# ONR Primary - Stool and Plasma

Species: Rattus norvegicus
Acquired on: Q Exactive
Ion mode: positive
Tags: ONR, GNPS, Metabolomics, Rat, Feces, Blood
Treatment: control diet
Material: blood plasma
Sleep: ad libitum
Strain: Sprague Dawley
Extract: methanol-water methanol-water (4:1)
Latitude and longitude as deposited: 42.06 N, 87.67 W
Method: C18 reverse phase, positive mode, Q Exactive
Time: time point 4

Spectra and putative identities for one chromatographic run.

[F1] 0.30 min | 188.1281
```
84.081; 4.8 [C5H10N+],
86.061; 9.5 [C4H8NO+],
100.076; 66.9 [C5H10NO+],
130.086; 3.1,
142.123; 100.0 [C8H16NO+],
143.126; 4.1,
144.113; 7.0,
172.108; 2.3,
188.128; 90.7 [precursor]
```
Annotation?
Ion C9H18NO3+, likely [M+H]+ of C9H17NO3; structure open. Estimated probability 0.89.

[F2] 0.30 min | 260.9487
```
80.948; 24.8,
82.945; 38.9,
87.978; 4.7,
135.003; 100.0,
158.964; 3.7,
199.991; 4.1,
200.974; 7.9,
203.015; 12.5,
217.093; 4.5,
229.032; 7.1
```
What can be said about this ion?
Unknown.

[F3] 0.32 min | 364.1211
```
80.949; 9.7,
124.037; 10.6 [C4H7NNaO2+],
135.003; 76.8,
143.032; 100.0 [C4H8NaO4+],
164.931; 19.6,
186.912; 6.4,
191.040; 94.0,
191.077; 89.9,
244.079; 37.5 [C8H15NNaO6+],
364.122; 75.3 [precursor]
```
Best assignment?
The ion is C12H23NNaO10+. This ion alone may not settle the call. Estimated probability 0.97.

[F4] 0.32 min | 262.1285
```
72.081; 53.0 [C4H10N+],
84.081; 25.5 [C5H10N+],
118.086; 73.5 [C5H12NO2+],
127.039; 23.3 [C6H7O3+],
130.087; 24.5 [C6H12NO2+],
135.003; 23.5,
198.113; 26.9 [C10H16NO3+],
216.123; 100.0 [C10H18NO4+],
244.118; 58.8 [C11H18NO5+],
262.128; 73.9 [precursor]
```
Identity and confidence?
Ion formula probably C11H20NO6+. Likely class: Carboxylic acids and derivatives. Estimated probability 0.76.
Structure candidates for C11H21NO7 [M+H-H2O]+, most likely first: N-(1-Deoxy-1-fructosyl)valine, CC(C)C(NCC1(O)OC(CO)C(O)C1O)C(=O)O, p=0.18 | CC(C)C(NCC(=O)C(O)C(O)C(O)CO)C(=O)O, p=0.06 | not listed, p=0.76

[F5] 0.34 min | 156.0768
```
74.097; 2.9,
83.061; 4.1 [C4H7N2+ from *Cc1c[nH]cn1],
93.045; 2.5,
95.061; 7.0 [C5H7N2+],
110.072; 100.0 [C5H8N3+ histidine immonium],
111.075; 3.3,
156.077; 17.1 [precursor]
```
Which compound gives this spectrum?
histidine, NC(Cc1c[nH]cn1)C(=O)O; C6H9N3O2, [M+H]+. No standard was run. Likely class: Carboxylic acids and derivatives. Estimated probability 0.91.
Structure candidates for C6H9N3O2 [M+H]+, most likely first: histidine, NC(Cc1c[nH]cn1)C(=O)O, p=0.91 | not listed, p=0.09

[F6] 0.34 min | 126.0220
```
81.034; 2.9,
81.045; 9.5,
83.061; 4.9,
84.960; 9.6,
98.060; 11.8,
108.012; 62.4 [C2H6NO2S+],
108.056; 3.0,
109.040; 9.1,
109.076; 3.8,
126.022; 100.0 [precursor]
```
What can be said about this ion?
Taurine, NCCS(=O)(=O)O; C2H7NO3S, [M+H]+. No standard was run. Likely class: Organic sulfonic acids and derivatives. Estimated probability 0.93.
Structure candidates for C2H7NO3S [M+H]+, most likely first: Taurine, NCCS(=O)(=O)O, p=0.93 | not listed, p=0.07

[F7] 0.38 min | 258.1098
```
86.097; 12.1 [C5H12N+],
97.029; 8.1 [C5H5O2+],
104.107; 100.0 [C5H14NO+],
125.000; 9.2 [C2H6O4P+],
126.066; 7.7,
140.068; 64.5,
154.969; 32.8,
184.074; 7.6 [C5H15NO4P+],
212.128; 12.6,
258.110; 14.2 [precursor]
```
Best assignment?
The ion is C8H21NO6P+. Likely class: Glycerophospholipids. Estimated probability 1.00.

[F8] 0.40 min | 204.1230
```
60.082; 17.3 [C3H10N+],
85.029; 100.0 [C4H5O2+],
86.032; 2.1,
100.076; 5.3 [C5H10NO+],
142.123; 8.4 [C8H16NO+],
144.102; 3.6,
145.050; 14.4 [C6H9O4+],
158.118; 2.7,
186.113; 3.7,
204.123; 61.4 [precursor]
```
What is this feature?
The ion is C9H18NO4+. Likely class: Carboxylic acids and derivatives. Estimated probability 1.00.

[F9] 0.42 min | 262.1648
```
60.082; 10.6 [C3H10N+],
72.082; 14.7 [C4H10N+],
85.029; 100.0 [C4H5O2+],
118.087; 12.8 [C5H12NO2+],
145.050; 19.3 [C6H9O4+],
164.920; 14.8,
198.113; 8.9 [C10H16NO3+],
216.123; 33.4 [C10H18NO4+],
244.118; 20.4,
262.165; 64.7 [precursor]
```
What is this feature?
Lipid: CAR 5:0;O (C12H23NO5, [M+H]+). Only the carbons, unsaturation and extra oxygens of the chain are known.

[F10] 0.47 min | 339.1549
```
143.888; 5.5,
157.820; 4.9,
160.076; 100.0 [C10H10NO+],
198.210; 4.7,
201.102; 20.7 [C12H13N2O+],
292.118; 11.2,
304.118; 10.8 [C16H18NO5+],
321.144; 21.8,
339.155; 7.0 [precursor]
```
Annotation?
Ion C16H23N2O6+, likely [M+H]+ of C16H22N2O6; structure open. Estimated probability 0.97.
Structure candidates for C16H22N2O6 [M+H]+, most likely first: Oc1ccc2[nH]cc(CCNCC3(O)OCC(O)C(O)C3O)c2c1, p=0.11 | OCC1OC(O)C(NCCc2c[nH]c3ccc(O)cc23)C(O)C1O (in silico), p=0.04 | OCC1OC(NCCc2c[nH]c3ccc(O)cc23)C(O)C(O)C1O (in silico), p=0.04 | not listed, p=0.81

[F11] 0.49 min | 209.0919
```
74.024; 18.0 [C2H4NO2+],
94.066; 100.0 [C6H8N+ from *c1ccccc1N],
118.065; 12.3 [C8H8N+],
120.045; 21.6 [C7H6NO+ from *C(=O)c1ccccc1N],
136.076; 39.6 [C8H10NO+ from *CC(=O)c1ccccc1N],
146.060; 59.1 [C9H8NO+],
150.055; 26.5 [C8H8NO2+],
163.086; 13.3 [C9H11N2O+],
174.055; 27.4 [C10H8NO2+],
192.066; 40.1 [C10H10NO3+]
```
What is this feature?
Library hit: Kynurenine; C10H12N2O3; [M+H]+; c1cccc(N)c1C(=O)CC(N)C(=O)O. (Organooxygen compounds)

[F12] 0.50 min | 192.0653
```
94.066; 27.4 [C6H8N+],
99.008; 13.8 [C4H3O3+],
104.050; 12.9 [C7H6N+],
132.045; 10.8 [C8H6NO+],
136.076; 3.8,
146.060; 100.0 [C9H8NO+],
150.055; 28.8 [C8H8NO2+],
164.071; 5.1 [C9H10NO2+],
174.055; 34.0 [C10H8NO2+],
192.065; 13.6 [precursor]
```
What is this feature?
The ion is C10H10NO3+. Possibly formed in the source. Estimated probability 1.00.

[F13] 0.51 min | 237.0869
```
94.066; 56.0 [C6H8N+],
118.065; 22.4 [C8H8N+],
136.076; 100.0 [C8H10NO+],
146.060; 80.9 [C9H8NO+],
150.055; 34.3 [C8H8NO2+ from *C(=O)c1ccccc1NC=O],
164.071; 21.2 [C9H10NO2+ from *CC(=O)c1ccccc1NC=O],
174.055; 83.5 [C10H8NO2+],
192.066; 74.5 [C10H10NO3+],
202.050; 34.4 [C11H8NO3+],
220.061; 22.1 [C11H10NO4+]
```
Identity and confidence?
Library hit: Formylkynurenine; C11H12N2O4; [M+H]+; NC(CC(=O)c1ccccc1NC=O)C(=O)O.

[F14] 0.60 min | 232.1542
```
60.082; 10.1 [C3H10N+],
85.029; 100.0 [C4H5O2+],
173.081; 13.2 [C8H13O4+],
232.154; 35.2 [precursor]
```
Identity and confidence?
The ion is C11H22NO4+. Likely class: Fatty Acyls. Estimated probability 1.00.

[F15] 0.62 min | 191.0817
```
94.066; 12.3 [C6H8N+],
99.008; 17.0,
145.076; 9.5 [C9H9N2+],
146.027; 10.0,
146.060; 69.8 [C9H8NO+],
150.055; 17.6 [C8H8NO2+],
167.978; 8.9,
173.071; 100.0 [C10H9N2O+],
174.055; 23.6 [C10H8NO2+],
191.082; 93.4 [precursor]
```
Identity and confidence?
The ion is C10H11N2O2+. Estimated probability 1.00.
Structure candidates for C10H12N2O3 [M+H-H2O]+, most likely first: Kynurenine, Nc1ccccc1C(=O)CC(N)C(=O)O, p=0.17 | not listed, p=0.83

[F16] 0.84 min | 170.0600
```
115.055; 10.5 [C9H7+],
141.970; 2.1,
142.065; 19.3 [C10H8N+],
143.069; 1.9,
154.121; 1.8,
170.060; 100.0 [precursor]
```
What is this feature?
The ion is C11H8NO+. Estimated probability 1.00.
Structure candidates for C11H9NO2 [M+H-H2O]+, most likely first: Indoleacrylic acid, O=C(O)C=Cc1c[nH]c2ccccc12, p=0.30 | not listed, p=0.70

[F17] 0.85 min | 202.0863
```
156.081; 16.2 [C11H10N+],
184.076; 100.0 [C12H10NO+],
185.079; 7.6,
202.086; 46.2 [precursor]
```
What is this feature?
C12H12NO2+ fits the precursor and fragments; [M+H]+ of C12H11NO2. Structure not assigned.

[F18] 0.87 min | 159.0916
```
55.935; 3.2,
113.964; 6.4,
115.055; 3.0 [C9H7+],
117.057; 3.6,
130.065; 14.9 [C9H8N+],
132.081; 68.8 [C9H10N+],
133.084; 3.5,
142.065; 7.9 [C10H8N+],
146.961; 3.4,
159.092; 100.0 [precursor]
```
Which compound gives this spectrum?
The ion is C10H11N2+. Estimated probability 0.96.

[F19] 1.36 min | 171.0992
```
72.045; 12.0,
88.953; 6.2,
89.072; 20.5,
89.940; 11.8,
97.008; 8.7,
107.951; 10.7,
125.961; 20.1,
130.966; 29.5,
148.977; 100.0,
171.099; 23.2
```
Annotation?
Unknown.

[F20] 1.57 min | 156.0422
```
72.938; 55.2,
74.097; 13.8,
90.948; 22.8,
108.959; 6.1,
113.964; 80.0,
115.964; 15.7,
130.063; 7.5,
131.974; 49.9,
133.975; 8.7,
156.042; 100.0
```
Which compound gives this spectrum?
Unknown.

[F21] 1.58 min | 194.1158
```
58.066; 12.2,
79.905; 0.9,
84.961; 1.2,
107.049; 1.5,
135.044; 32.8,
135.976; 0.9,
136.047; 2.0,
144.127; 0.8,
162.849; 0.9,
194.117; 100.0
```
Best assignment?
Unassigned.

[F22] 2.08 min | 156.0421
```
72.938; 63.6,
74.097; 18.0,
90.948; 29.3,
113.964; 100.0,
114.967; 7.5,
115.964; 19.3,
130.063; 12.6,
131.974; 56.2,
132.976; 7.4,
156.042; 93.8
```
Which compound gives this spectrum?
No confident match or formula.

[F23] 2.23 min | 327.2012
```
81.075; 2.8,
87.044; 4.8 [C4H7O2+],
89.060; 100.0 [C4H9O2+ from *CCOCCO],
119.126; 3.4,
133.086; 42.5 [C6H13O3+ from *CCOCCOCCO],
177.112; 11.7 [C8H17O4+ from *CCOCCOCCOCCO],
177.796; 3.2,
246.072; 3.3,
301.241; 3.2,
327.203; 4.6 [precursor]
```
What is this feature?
heptaethylene glycol, OCCOCCOCCOCCOCCOCCOCCO; C14H30O8, [M+H]+. No standard was run. Likely class: Organooxygen compounds. Estimated probability 0.96.
Structure candidates for C14H30O8 [M+H]+, most likely first: heptaethylene glycol, OCCOCCOCCOCCOCCOCCOCCO, p=0.96 | not listed, p=0.04

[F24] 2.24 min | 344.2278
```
89.060; 100.0 [C4H9O2+ from *CCOCCO],
133.086; 55.7 [C6H13O3+ from *CCOCCOCCO],
146.090; 7.2,
327.201; 20.1,
340.934; 7.3
```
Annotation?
heptaethylene glycol, OCCOCCOCCOCCOCCOCCOCCO; C14H30O8, [M+NH4]+. No standard was run. Estimated probability 0.94.
Structure candidates for C14H30O8 [M+NH4]+, most likely first: heptaethylene glycol, OCCOCCOCCOCCOCCOCCOCCO, p=0.94 | not listed, p=0.06

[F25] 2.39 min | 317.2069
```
84.081; 100.0 [C5H10N+],
85.085; 5.0,
128.955; 3.9,
129.102; 5.5 [C6H13N2O+],
171.127; 3.7,
236.164; 5.4 [C14H22NO2+],
253.192; 8.8 [C14H25N2O2+],
254.174; 18.0,
317.206; 21.8 [precursor]
```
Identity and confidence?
Ion C15H29N2O5+, likely [M+H]+ of C15H28N2O5; structure open. Likely class: Carboxylic acids and derivatives. Estimated probability 0.98.
Structure candidates for C15H28N2O5 [M+H]+, most likely first: 9-[[(5S)-5-amino-5-carboxypentyl]amino]-9-oxononanoic acid, NC(CCCCNC(=O)CCCCCCCC(=O)O)C(=O)O, p=0.34 | 9-[[(1S)-5-amino-1-carboxypentyl]amino]-9-oxononanoic acid, NCCCCC(NC(=O)CCCCCCCC(=O)O)C(=O)O (in silico), p=0.13 | not listed, p=0.53

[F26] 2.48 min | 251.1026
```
60.045; 10.9 [C2H6NO+],
70.029; 13.0 [C3H4NO+],
88.040; 48.7 [C3H6NO2+],
94.066; 54.5 [C6H8N+ from *c1ccccc1N],
130.050; 23.0 [C5H8NO3+ from *CC(NC(C)=O)C(=O)O],
146.060; 100.0 [C9H8NO+],
150.054; 10.4,
158.045; 30.4 [C6H8NO4+ from *C(=O)CC(NC(C)=O)C(=O)O],
174.055; 63.4 [C10H8NO2+],
192.066; 24.7 [C10H10NO3+ from *C(CC(=O)c1ccccc1N)C(=O)O]
```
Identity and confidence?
Level 2: C12H14N2O4 | [M+H]+ | CC(=O)NC(CC(=O)c1ccccc1N)C(=O)O

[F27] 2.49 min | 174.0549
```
122.020; 3.9,
132.044; 12.1 [C8H6NO+],
146.060; 100.0 [C9H8NO+],
147.063; 6.1,
150.014; 5.9,
151.938; 4.2,
174.055; 42.5 [precursor]
```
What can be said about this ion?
The ion is C10H8NO2+. Estimated probability 1.00.
Structure candidates, most likely first: (2-oxo-2,3-dihydro-1H-indol-3-yl)acetic acid, O=C(O)CC1C(O)=Nc2ccccc21 as [M+H-H2O]+, p=0.26 | N-Phenylmaleimide, O=C1C=CC(=O)N1c1ccccc1 as [M+H]+, p=0.04 | not listed, p=0.70

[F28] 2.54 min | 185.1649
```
56.050; 15.7 [C3H6N+],
63.950; 4.5,
81.070; 8.2 [C6H9+],
84.960; 34.3,
102.971; 8.9,
130.898; 5.4,
168.138; 100.0 [C10H18NO+],
169.141; 7.5,
185.164; 7.8 [precursor]
```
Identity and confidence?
The ion is C10H21N2O+. Estimated probability 0.99.

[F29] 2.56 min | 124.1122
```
55.055; 14.2 [C4H7+],
58.066; 4.4 [C3H8N+],
67.055; 9.6 [C5H7+],
79.055; 32.4 [C6H7+],
81.070; 14.8 [C6H9+],
82.066; 9.0 [C5H8N+],
83.086; 4.8 [C6H11+],
97.102; 6.5 [C7H13+],
107.086; 18.0 [C8H11+],
124.112; 100.0 [precursor]
```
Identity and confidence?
The ion is C8H14N+. Estimated probability 0.95.

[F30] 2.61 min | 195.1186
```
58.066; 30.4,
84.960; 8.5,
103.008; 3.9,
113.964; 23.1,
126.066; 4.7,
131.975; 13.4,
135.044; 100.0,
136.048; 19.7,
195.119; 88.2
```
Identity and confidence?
No annotation.

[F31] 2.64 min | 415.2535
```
61.016; 2.8,
87.045; 6.0 [C4H7O2+],
89.060; 100.0 [C4H9O2+ from *CCOCCO],
129.057; 3.6,
133.086; 44.8 [C6H13O3+ from *CCOCCOCCO],
177.112; 11.3 [C8H17O4+ from *CCOCCOCCOCCO],
209.864; 3.4,
216.122; 3.6,
297.745; 3.3
```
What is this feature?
Nonaethylene glycol, OCCOCCOCCOCCOCCOCCOCCOCCOCCO; C18H38O10, [M+H]+. No standard was run. Likely class: Organooxygen compounds. Estimated probability 0.91.
Structure candidates for C18H38O10 [M+H]+, most likely first: Nonaethylene glycol, OCCOCCOCCOCCOCCOCCOCCOCCOCCO, p=0.91 | not listed, p=0.09

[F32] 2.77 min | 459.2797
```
74.932; 3.4,
87.045; 8.9 [C4H7O2+],
89.060; 100.0 [C4H9O2+ from *CCOCCO],
121.001; 3.4,
133.086; 58.0 [C6H13O3+ from *CCOCCOCCO],
134.090; 5.7,
177.112; 12.0 [C8H17O4+ from *CCOCCOCCOCCO],
292.916; 3.8
```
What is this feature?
decaethylene glycol, OCCOCCOCCOCCOCCOCCOCCOCCOCCOCCO; C20H42O11, [M+H]+. No standard was run. Likely class: Organooxygen compounds. Estimated probability 0.91.
Structure candidates for C20H42O11 [M+H]+, most likely first: decaethylene glycol, OCCOCCOCCOCCOCCOCCOCCOCCOCCOCCO, p=0.91 | not listed, p=0.09

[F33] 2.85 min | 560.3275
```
69.034; 18.3 [C4H5O+],
83.050; 11.4 [C5H7O+],
87.045; 42.5 [C4H7O2+],
89.060; 100.0 [C4H9O2+],
99.044; 36.6 [C5H7O2+],
111.044; 26.8 [C6H7O2+],
125.060; 13.3 [C7H9O2+],
133.086; 62.5 [C6H13O3+],
155.071; 21.1 [C8H11O3+],
177.112; 10.4 [C8H17O4+]
```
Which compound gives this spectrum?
Ion C24H50NO13+, likely [M+NH4]+ of C24H46O13; structure open. Estimated probability 0.97.

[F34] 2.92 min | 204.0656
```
84.960; 7.1,
119.108; 4.6,
130.065; 27.3 [C9H8N+],
148.076; 100.0 [C9H10NO+],
149.079; 5.7,
154.992; 5.8,
158.060; 34.6 [C10H8NO+],
176.071; 8.2 [C10H10NO2+],
186.056; 6.1 [C11H8NO2+],
204.064; 11.4 [precursor]
```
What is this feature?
Ion C11H10NO3+, likely [M+H]+ of C11H9NO3; structure open. Estimated probability 0.80.
Structure candidates for C11H9NO3 [M+H]+, most likely first: Indole-3-pyrubate, O=C(O)C(=O)Cc1c[nH]c2ccccc12, p=0.18 | not listed, p=0.82

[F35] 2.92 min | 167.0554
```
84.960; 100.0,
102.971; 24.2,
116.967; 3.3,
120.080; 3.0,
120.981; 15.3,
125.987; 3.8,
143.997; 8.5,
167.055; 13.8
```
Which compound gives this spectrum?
No annotation.

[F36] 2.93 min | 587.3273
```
69.034; 10.9 [C4H5O+],
87.045; 39.6 [C4H7O2+],
89.060; 100.0 [C4H9O2+],
99.044; 30.9 [C5H7O2+],
111.045; 19.6 [C6H7O2+],
125.060; 7.4 [C7H9O2+],
131.070; 11.0 [C6H11O3+],
133.086; 51.3 [C6H13O3+],
155.071; 21.9 [C8H11O3+],
195.123; 7.4 [C8H19O5+]
```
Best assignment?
The ion is C26H51O14+. Estimated probability 0.97.

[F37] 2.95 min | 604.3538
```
69.034; 11.2 [C4H5O+],
83.050; 8.9 [C5H7O+],
87.045; 28.8 [C4H7O2+],
89.060; 100.0 [C4H9O2+],
99.044; 35.9 [C5H7O2+],
111.044; 19.7 [C6H7O2+],
133.086; 54.3 [C6H13O3+],
155.070; 14.3 [C8H11O3+],
173.081; 8.3 [C8H13O4+],
177.112; 13.4 [C8H17O4+]
```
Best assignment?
Ion C26H54NO14+, likely [M+NH4]+ of C26H50O14; structure open. Estimated probability 0.94.

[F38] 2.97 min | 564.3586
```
87.044; 8.9 [C4H7O2+],
89.060; 100.0 [C4H9O2+ from *CCOCCO],
90.064; 2.4,
107.071; 2.9,
131.071; 3.6 [C6H11O3+],
133.086; 60.5 [C6H13O3+ from *CCOCCOCCO],
177.112; 13.2 [C8H17O4+ from *CCOCCOCCOCCO],
547.335; 2.4 [C24H51O13+]
```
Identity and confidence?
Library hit: dodecaethylene glycol; C24H50O13; [M+NH4]+; OCCOCCOCCOCCOCCOCCOCCOCCOCCOCCOCCOCCO.
